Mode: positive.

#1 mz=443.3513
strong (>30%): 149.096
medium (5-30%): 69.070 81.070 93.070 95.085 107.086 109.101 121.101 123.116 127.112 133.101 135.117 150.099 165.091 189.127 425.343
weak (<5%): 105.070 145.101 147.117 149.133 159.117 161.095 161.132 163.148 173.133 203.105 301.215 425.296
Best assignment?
Composition C29H47O3+; not identified further. (p = 0.99). Observed at 5.9 min.
Peak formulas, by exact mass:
  69.070 = C5H9+
  81.070 = C6H9+
  93.070 = C7H9+
  95.085 = C7H11+
  107.086 = C8H11+
  109.101 = C8H13+
  121.101 = C9H13+
  123.116 = C9H15+
  127.112 = C8H15O+
  133.101 = C10H13+
  135.117 = C10H15+
  149.096 = C10H13O+
  165.091 = C10H13O2+
  189.127 = C13H17O+

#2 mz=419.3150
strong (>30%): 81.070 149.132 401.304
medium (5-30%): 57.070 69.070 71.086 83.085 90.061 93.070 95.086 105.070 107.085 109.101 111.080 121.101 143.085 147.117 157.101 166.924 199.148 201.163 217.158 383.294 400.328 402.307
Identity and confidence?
Composition C26H43O4+; not identified further. (p = 0.98). Observed at 6.1 min.
Peak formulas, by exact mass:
  57.070 = C4H9+
  69.070 = C5H9+
  71.086 = C5H11+
  81.070 = C6H9+
  83.085 = C6H11+
  93.070 = C7H9+
  95.086 = C7H11+
  105.070 = C8H9+
  107.085 = C8H11+
  109.101 = C8H13+
  111.080 = C7H11O+
  121.101 = C9H13+
  143.085 = C11H11+
  147.117 = C11H15+
  149.132 = C11H17+
  157.101 = C12H13+
  199.148 = C15H19+
  201.163 = C15H21+
  217.158 = C15H21O+
  383.294 = C26H39O2+ (loss of 2 H2O)
  401.304 = C26H41O3+ (loss of H2O)

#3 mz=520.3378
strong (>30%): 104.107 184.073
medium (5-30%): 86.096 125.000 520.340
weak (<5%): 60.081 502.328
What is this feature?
lysophosphatidylcholine; LPC 18:2; C26H50NO7P; [M+H]+. Double-bond position and branching are not determined. Observed at 6.1 min.
Peak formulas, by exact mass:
  60.081 = C3H10N+
  86.096 = C5H12N+
  104.107 = C5H14NO+
  125.000 = C2H6O4P+
  184.073 = C5H15NO4P+
  502.328 = C26H49NO6P+ (loss of H2O)
  520.340 = C26H51NO7P+ precursor

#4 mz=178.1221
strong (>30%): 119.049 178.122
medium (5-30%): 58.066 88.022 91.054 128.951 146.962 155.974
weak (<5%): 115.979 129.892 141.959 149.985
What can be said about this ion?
Composition C11H16NO+; not identified further. (p = 1.00). Observed at 6.0 min.
Possible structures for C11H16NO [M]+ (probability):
  trimethyl(phenacyl)azanium, C[N+](C)(C)CC(=O)c1ccccc1: 0.23
  (3-formylphenyl)methyl-trimethylazanium, C[N+](C)(C)Cc1cccc(C=O)c1: 0.18
  (2-formylphenyl)methyl-trimethylazanium, C[N+](C)(C)Cc1ccccc1C=O: 0.17
  (4-formylphenyl)methyl-trimethylazanium, C[N+](C)(C)Cc1ccc(C=O)cc1: 0.04
  none of these: 0.38
Peak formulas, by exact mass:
  58.066 = C3H8N+ (loss of C8H8O)
  91.054 = C7H7+ (loss of C4H9NO)
  119.049 = C8H7O+ (loss of C3H9N)
  178.122 = C11H16NO+ precursor

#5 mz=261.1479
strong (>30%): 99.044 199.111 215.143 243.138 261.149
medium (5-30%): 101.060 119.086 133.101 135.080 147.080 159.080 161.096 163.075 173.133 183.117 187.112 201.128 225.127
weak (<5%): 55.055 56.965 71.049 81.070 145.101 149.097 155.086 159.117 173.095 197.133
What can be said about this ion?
Composition C16H21O3+; not identified further. (p = 1.00). Observed at 5.8 min.
Peak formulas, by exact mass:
  71.049 = C4H7O+ (loss of C12H14O2)
  81.070 = C6H9+ (loss of C10H12O3)
  99.044 = C5H7O2+ (loss of C11H14O)
  101.060 = C5H9O2+ (loss of C11H12O)
  119.086 = C9H11+ (loss of C7H10O3)
  133.101 = C10H13+ (loss of C6H8O3)
  135.080 = C9H11O+ (loss of C7H10O2)
  145.101 = C11H13+ (loss of C5H8O3)
  147.080 = C10H11O+ (loss of C6H10O2)
  149.097 = C10H13O+ (loss of C6H8O2)
  155.086 = C12H11+ (loss of C4H10O3)
  159.080 = C11H11O+ (loss of C5H10O2)
  161.096 = C11H13O+ (loss of C5H8O2)
  163.075 = C10H11O2+ (loss of C6H10O)
  173.095 = C12H13O+ (loss of C4H8O2)
  173.133 = C13H17+ (loss of C3H4O3)
  183.117 = C14H15+ (loss of C2H6O3)
  187.112 = C13H15O+ (loss of C3H6O2)
  197.133 = C15H17+ (loss of CH2O2 + H2O)
  199.111 = C14H15O+ (loss of C2H6O2)
  201.128 = C14H17O+ (loss of C2H4O2)
  215.143 = C15H19O+ (loss of CH2O2)
  225.127 = C16H17O+ (loss of 2 H2O)
  243.138 = C16H19O2+ (loss of H2O)
  261.149 = C16H21O3+ precursor

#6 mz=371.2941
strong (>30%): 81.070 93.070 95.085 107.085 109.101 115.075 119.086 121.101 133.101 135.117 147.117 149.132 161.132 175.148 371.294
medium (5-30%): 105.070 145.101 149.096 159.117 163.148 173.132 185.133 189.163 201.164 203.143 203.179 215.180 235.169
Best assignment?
Composition C25H39O2+; not identified further. (p = 1.00). Observed at 6.0 min.
Peak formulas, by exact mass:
  81.070 = C6H9+
  93.070 = C7H9+
  95.085 = C7H11+
  105.070 = C8H9+
  107.085 = C8H11+
  109.101 = C8H13+
  115.075 = C6H11O2+
  119.086 = C9H11+
  121.101 = C9H13+
  133.101 = C10H13+
  135.117 = C10H15+
  145.101 = C11H13+
  147.117 = C11H15+
  149.096 = C10H13O+
  149.132 = C11H17+
  159.117 = C12H15+
  161.132 = C12H17+
  163.148 = C12H19+
  173.132 = C13H17+ (loss of C12H22O2)
  175.148 = C13H19+ (loss of C12H20O2)
  185.133 = C14H17+ (loss of C11H22O2)
  189.163 = C14H21+ (loss of C11H18O2)
  201.164 = C15H21+ (loss of C10H18O2)
  203.143 = C14H19O+ (loss of C11H20O)
  203.179 = C15H23+ (loss of C10H16O2)
  215.180 = C16H23+ (loss of C9H16O2)
  235.169 = C15H23O2+ (loss of C10H16)
  371.294 = C25H39O2+ precursor

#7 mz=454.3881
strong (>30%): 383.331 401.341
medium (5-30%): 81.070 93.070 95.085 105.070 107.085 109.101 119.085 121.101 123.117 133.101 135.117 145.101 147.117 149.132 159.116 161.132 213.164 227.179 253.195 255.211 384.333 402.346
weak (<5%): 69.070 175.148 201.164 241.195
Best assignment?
5beta-cholestane-3alpha,7alpha,12alpha,26-tetrol, CC(CO)CCCC(C)C1CCC2C3C(O)CC4CC(O)CCC4(C)C3CC(O)C12C or a close isomer (C27H48O4, [M+NH4]+). (p = 0.92). Observed at 5.9 min.
Possible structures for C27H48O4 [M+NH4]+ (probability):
  5beta-cholestane-3alpha,7alpha,12alpha,26-tetrol, CC(CO)CCCC(C)C1CCC2C3C(O)CC4CC(O)CCC4(C)C3CC(O)C12C: 0.42
  5beta-Cholestane-3alpha,7alpha,12alpha,23-tetrol, CC(C)CC(O)CC(C)C1CCC2C3C(O)CC4CC(O)CCC4(C)C3CC(O)C12C: 0.05
  Cholestane-3,7,12,25-tetrol, CC(CCCC(C)(C)O)C1CCC2C3C(O)CC4CC(O)CCC4(C)C3CC(O)C12C: 0.04
  5alpha-Cholestane-3alpha,7alpha,16alpha,26-tetrol, CC(CO)CCCC(C)C1C(O)CC2C3C(O)CC4CC(O)CCC4(C)C3CCC21C: 0.04
  5beta-cholestane-3alpha,7alpha,12alpha,24-tetrol, CC(C)C(O)CCC(C)C1CCC2C3C(O)CC4CC(O)CCC4(C)C3CC(O)C12C: 0.03
  none of these: 0.42
Peak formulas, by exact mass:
  69.070 = C5H9+
  81.070 = C6H9+
  93.070 = C7H9+
  95.085 = C7H11+
  105.070 = C8H9+
  107.085 = C8H11+
  109.101 = C8H13+
  119.085 = C9H11+
  121.101 = C9H13+
  123.117 = C9H15+
  133.101 = C10H13+
  135.117 = C10H15+
  145.101 = C11H13+
  147.117 = C11H15+
  149.132 = C11H17+
  159.116 = C12H15+
  161.132 = C12H17+
  175.148 = C13H19+
  201.164 = C15H21+
  213.164 = C16H21+
  227.179 = C17H23+
  241.195 = C18H25+
  383.331 = C27H43O+ (loss of H9NO3)
  401.341 = C27H45O2+ (loss of 2 H2O + NH3)

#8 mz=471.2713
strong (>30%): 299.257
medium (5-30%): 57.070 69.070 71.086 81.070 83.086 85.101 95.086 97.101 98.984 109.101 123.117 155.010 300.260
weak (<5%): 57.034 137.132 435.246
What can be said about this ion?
[M+H]+ of LPG 15:0, C21H43O9P. (p = 0.93). Observed at 5.9 min.
Peak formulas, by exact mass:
  57.034 = C3H5O+
  57.070 = C4H9+
  69.070 = C5H9+
  71.086 = C5H11+
  81.070 = C6H9+
  83.086 = C6H11+
  85.101 = C6H13+
  95.086 = C7H11+
  97.101 = C7H13+
  98.984 = H4O4P+
  109.101 = C8H13+
  123.117 = C9H15+
  155.010 = C3H8O5P+
  299.257 = C18H35O3+ (loss of C3H9O6P)

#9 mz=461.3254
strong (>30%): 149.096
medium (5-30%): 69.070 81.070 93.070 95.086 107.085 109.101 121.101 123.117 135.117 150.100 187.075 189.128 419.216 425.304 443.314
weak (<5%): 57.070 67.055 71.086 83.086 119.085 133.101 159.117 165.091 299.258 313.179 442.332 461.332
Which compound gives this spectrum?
Tentative composition C28H45O5+. (p = 0.60). Observed at 5.8 min.
Peak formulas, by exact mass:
  69.070 = C5H9+
  81.070 = C6H9+
  93.070 = C7H9+
  95.086 = C7H11+
  107.085 = C8H11+
  109.101 = C8H13+
  121.101 = C9H13+
  123.117 = C9H15+
  135.117 = C10H15+
  149.096 = C10H13O+
  187.075 = C12H11O2+
  189.128 = C13H17O+
  425.304 = C28H41O3+ (loss of 2 H2O)
  443.314 = C28H43O4+ (loss of H2O)

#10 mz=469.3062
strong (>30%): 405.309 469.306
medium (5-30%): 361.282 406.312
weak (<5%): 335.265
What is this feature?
Unknown. Observed at 6.2 min.

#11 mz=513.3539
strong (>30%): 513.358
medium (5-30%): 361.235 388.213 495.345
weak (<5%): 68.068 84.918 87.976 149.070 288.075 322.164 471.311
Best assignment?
Not annotated. Observed at 6.2 min.

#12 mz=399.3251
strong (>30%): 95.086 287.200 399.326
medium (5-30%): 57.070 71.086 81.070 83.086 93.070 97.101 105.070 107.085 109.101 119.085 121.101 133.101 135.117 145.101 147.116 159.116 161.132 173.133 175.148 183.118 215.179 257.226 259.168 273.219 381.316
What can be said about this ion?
Composition C27H43O2+; not identified further. (p = 0.99). Observed at 6.1 min.
Peak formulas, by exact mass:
  57.070 = C4H9+
  71.086 = C5H11+
  81.070 = C6H9+
  83.086 = C6H11+
  93.070 = C7H9+
  95.086 = C7H11+
  97.101 = C7H13+
  105.070 = C8H9+
  107.085 = C8H11+
  109.101 = C8H13+
  119.085 = C9H11+
  121.101 = C9H13+
  133.101 = C10H13+
  135.117 = C10H15+
  145.101 = C11H13+
  147.116 = C11H15+
  159.116 = C12H15+
  161.132 = C12H17+
  173.133 = C13H17+
  175.148 = C13H19+
  183.118 = C14H15+
  215.179 = C16H23+ (loss of C11H20O2)
  257.226 = C19H29+ (loss of C8H14O2)
  287.200 = C19H27O2+ (loss of C8H16)
  381.316 = C27H41O+ (loss of H2O)
  399.326 = C27H43O2+ precursor

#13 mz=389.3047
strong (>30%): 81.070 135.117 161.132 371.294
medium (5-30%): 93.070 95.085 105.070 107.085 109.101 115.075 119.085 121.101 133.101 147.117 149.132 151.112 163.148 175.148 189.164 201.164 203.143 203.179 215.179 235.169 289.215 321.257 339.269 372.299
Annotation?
Composition C25H41O3+; not identified further. (p = 1.00). Observed at 6.0 min.
Possible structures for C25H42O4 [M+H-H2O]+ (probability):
  Methyl Deoxycholate, COC(=O)CCC(C)C1CCC2C3CCC4CC(O)CCC4(C)C3CC(O)C12C: 0.23
  COC1CCC2(C)C(CCC3C2CC(O)C2(C)C(C(C)CCC(=O)O)CCC32)C1: 0.03
  none of these: 0.74
Peak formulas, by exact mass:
  81.070 = C6H9+
  93.070 = C7H9+
  95.085 = C7H11+
  105.070 = C8H9+
  107.085 = C8H11+
  109.101 = C8H13+
  115.075 = C6H11O2+
  119.085 = C9H11+
  121.101 = C9H13+
  133.101 = C10H13+
  135.117 = C10H15+
  147.117 = C11H15+
  149.132 = C11H17+
  151.112 = C10H15O+
  161.132 = C12H17+
  163.148 = C12H19+
  175.148 = C13H19+
  189.164 = C14H21+
  201.164 = C15H21+ (loss of C10H20O3)
  203.143 = C14H19O+ (loss of C11H22O2)
  203.179 = C15H23+ (loss of C10H18O3)
  215.179 = C16H23+ (loss of C9H18O3)
  235.169 = C15H23O2+ (loss of C10H18O)
  289.215 = C19H29O2+ (loss of C6H12O)
  321.257 = C24H33+ (loss of CH8O3)
  339.269 = C24H35O+ (loss of CH6O2)
  371.294 = C25H39O2+ (loss of H2O)

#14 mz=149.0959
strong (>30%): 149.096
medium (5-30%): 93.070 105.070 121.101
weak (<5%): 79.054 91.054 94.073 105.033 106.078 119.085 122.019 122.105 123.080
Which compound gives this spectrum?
Composition C10H13O+; not identified further. (p = 1.00). Observed at 5.7 min.
Peak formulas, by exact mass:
  79.054 = C6H7+ (loss of C4H6O)
  91.054 = C7H7+ (loss of C3H6O)
  93.070 = C7H9+ (loss of C3H4O)
  105.033 = C7H5O+ (loss of C3H8)
  105.070 = C8H9+ (loss of C2H4O)
  119.085 = C9H11+ (loss of CH2O)
  121.101 = C9H13+ (loss of CO)
  123.080 = C8H11O+ (loss of C2H2)
  149.096 = C10H13O+ precursor

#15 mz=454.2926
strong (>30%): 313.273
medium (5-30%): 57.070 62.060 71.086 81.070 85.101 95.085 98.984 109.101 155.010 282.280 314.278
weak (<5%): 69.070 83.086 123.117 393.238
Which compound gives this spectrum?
Lipid: LPE 16:0 (C21H44NO7P, [M+H]+). Observed at 6.1 min.
Peak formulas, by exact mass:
  57.070 = C4H9+
  62.060 = C2H8NO+
  69.070 = C5H9+
  71.086 = C5H11+
  81.070 = C6H9+
  83.086 = C6H11+
  85.101 = C6H13+
  95.085 = C7H11+
  98.984 = H4O4P+
  109.101 = C8H13+
  123.117 = C9H15+
  155.010 = C3H8O5P+
  282.280 = C18H36NO+ (loss of C3H9O6P)
  313.273 = C19H37O3+ (loss of C2H8NO4P)

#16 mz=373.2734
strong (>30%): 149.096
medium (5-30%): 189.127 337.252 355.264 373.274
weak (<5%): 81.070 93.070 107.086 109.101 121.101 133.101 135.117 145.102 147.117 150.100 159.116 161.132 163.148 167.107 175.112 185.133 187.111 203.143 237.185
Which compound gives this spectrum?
Composition C24H37O3+; not identified further. (p = 0.99). Observed at 6.0 min.
Peak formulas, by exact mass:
  133.101 = C10H13+
  149.096 = C10H13O+
  189.127 = C13H17O+ (loss of C11H20O2)
  337.252 = C24H33O+ (loss of 2 H2O)
  355.264 = C24H35O2+ (loss of H2O)
  373.274 = C24H37O3+ precursor

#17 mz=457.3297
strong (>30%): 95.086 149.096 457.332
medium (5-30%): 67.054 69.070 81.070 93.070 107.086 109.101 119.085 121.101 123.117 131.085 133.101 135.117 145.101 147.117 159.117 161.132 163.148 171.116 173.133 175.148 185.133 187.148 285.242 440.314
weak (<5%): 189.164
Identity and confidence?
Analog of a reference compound (CC(=CCCC(C)C1CCC2(C)C3=CCC4C(C)(C)C(=O)CCC4(C)C3CCC12C)C(=O)O); mass difference +1.9793, +O -CH2. Formula C29H44O4, [M+H]+. The scaffold is a hypothesis. Observed at 5.7 min.
Peak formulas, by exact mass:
  67.054 = C5H7+
  69.070 = C5H9+
  81.070 = C6H9+
  93.070 = C7H9+
  95.086 = C7H11+
  107.086 = C8H11+
  109.101 = C8H13+
  119.085 = C9H11+
  121.101 = C9H13+
  123.117 = C9H15+
  131.085 = C10H11+
  133.101 = C10H13+
  135.117 = C10H15+
  145.101 = C11H13+
  147.117 = C11H15+
  149.096 = C10H13O+
  159.117 = C12H15+
  161.132 = C12H17+
  163.148 = C12H19+
  171.116 = C13H15+
  173.133 = C13H17+
  175.148 = C13H19+
  187.148 = C14H19+
  189.164 = C14H21+
  457.332 = C29H45O4+ precursor

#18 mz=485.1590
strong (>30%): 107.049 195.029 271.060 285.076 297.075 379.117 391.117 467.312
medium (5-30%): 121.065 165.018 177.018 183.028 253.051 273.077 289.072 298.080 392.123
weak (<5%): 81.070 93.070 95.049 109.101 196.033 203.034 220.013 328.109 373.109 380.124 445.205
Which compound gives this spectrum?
C29H25O7+; most likely C29H24O7 as [M+H]+. No structure assigned. (p = 0.99). Observed at 5.8 min.
Peak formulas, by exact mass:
  95.049 = C6H7O+
  107.049 = C7H7O+
  121.065 = C8H9O+
  165.018 = C8H5O4+
  177.018 = C9H5O4+
  183.028 = C8H7O5+
  195.029 = C9H7O5+
  271.060 = C15H11O5+
  273.077 = C15H13O5+
  285.076 = C16H13O5+
  297.075 = C17H13O5+ (loss of C12H12O2)
  379.117 = C22H19O6+ (loss of C7H6O)
  391.117 = C23H19O6+ (loss of C6H6O)

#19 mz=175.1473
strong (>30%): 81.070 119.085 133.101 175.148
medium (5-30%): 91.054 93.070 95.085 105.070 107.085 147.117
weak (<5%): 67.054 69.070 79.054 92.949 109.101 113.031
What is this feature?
Composition C13H19+; not identified further. (p = 1.00). Observed at 5.7 min.
Possible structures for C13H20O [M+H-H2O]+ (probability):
  2,5,5-trimethyl-1,3,6,7-tetrahydronaphthalen-2-ol, CC1(O)CC=C2C(=CCCC2(C)C)C1: 0.12
  CC1=CC2=CC(O)CC(C)(C)C2CC1 (in silico): 0.03
  none of these: 0.85
Peak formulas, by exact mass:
  67.054 = C5H7+ (loss of C8H12)
  79.054 = C6H7+ (loss of C7H12)
  81.070 = C6H9+ (loss of C7H10)
  91.054 = C7H7+ (loss of C6H12)
  93.070 = C7H9+ (loss of C6H10)
  95.085 = C7H11+ (loss of C6H8)
  105.070 = C8H9+ (loss of C5H10)
  107.085 = C8H11+ (loss of C5H8)
  109.101 = C8H13+ (loss of C5H6)
  119.085 = C9H11+ (loss of C4H8)
  133.101 = C10H13+ (loss of C3H6)
  147.117 = C11H15+ (loss of C2H4)
  175.148 = C13H19+ precursor

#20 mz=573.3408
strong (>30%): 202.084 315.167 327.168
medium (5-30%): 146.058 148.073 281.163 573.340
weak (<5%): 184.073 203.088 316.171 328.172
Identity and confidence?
Not annotated. Observed at 5.7 min.

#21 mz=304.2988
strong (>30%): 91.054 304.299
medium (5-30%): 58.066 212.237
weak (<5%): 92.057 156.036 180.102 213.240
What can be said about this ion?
Benzododecinium, CCCCCCCCCCCC[N+](C)(C)Cc1ccccc1 or a close isomer (C21H38N, [M]+). (p = 0.97). Observed at 6.0 min.
Possible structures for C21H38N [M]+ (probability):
  Benzododecinium, CCCCCCCCCCCC[N+](C)(C)Cc1ccccc1: 0.97
  none of these: 0.03
Peak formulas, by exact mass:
  58.066 = C3H8N+
  91.054 = C7H7+
  212.237 = C14H30N+ (loss of C7H8)
  304.299 = C21H38N+ precursor

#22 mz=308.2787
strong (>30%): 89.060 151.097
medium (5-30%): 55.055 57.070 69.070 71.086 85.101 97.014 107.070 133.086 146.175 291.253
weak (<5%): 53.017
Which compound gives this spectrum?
C16H38NO4+; most likely C16H34O4 as [M+NH4]+. No structure assigned. (p = 0.96). Observed at 6.2 min.
Possible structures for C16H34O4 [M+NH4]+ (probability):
  2-[2-(2-decoxyethoxy)ethoxy]ethanol, CCCCCCCCCCOCCOCCOCCO: 0.49
  2-[2-[2-(8-methylnonoxy)ethoxy]ethoxy]ethanol, CC(C)CCCCCCCOCCOCCOCCO: 0.14
  2-[2-[2-(3-methylnonoxy)ethoxy]ethoxy]ethanol, CCCCCCC(C)CCOCCOCCOCCO: 0.06
  2-[2-[2-(7-methylnonoxy)ethoxy]ethoxy]ethanol, CCC(C)CCCCCCOCCOCCOCCO: 0.04
  none of these: 0.27
Peak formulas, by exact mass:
  55.055 = C4H7+
  57.070 = C4H9+
  69.070 = C5H9+
  71.086 = C5H11+
  85.101 = C6H13+
  107.070 = C4H11O3+
  151.097 = C6H15O4+ (loss of C10H23N)
  291.253 = C16H35O4+ (loss of NH3)

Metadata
Organism: Rattus norvegicus
Mass spectrometer: maXis
Study design: Fecal metabolomics of male F344 rats fed a control diet or a prebiotic Test diet, sampled at postnatal days 70 and 91. Some rats were exposed to inescapable tail shock stress before the second sampling. The study asks whether diet and stress change the fecal metabolome.
Method: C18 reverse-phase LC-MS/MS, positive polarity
Material: feces
Study: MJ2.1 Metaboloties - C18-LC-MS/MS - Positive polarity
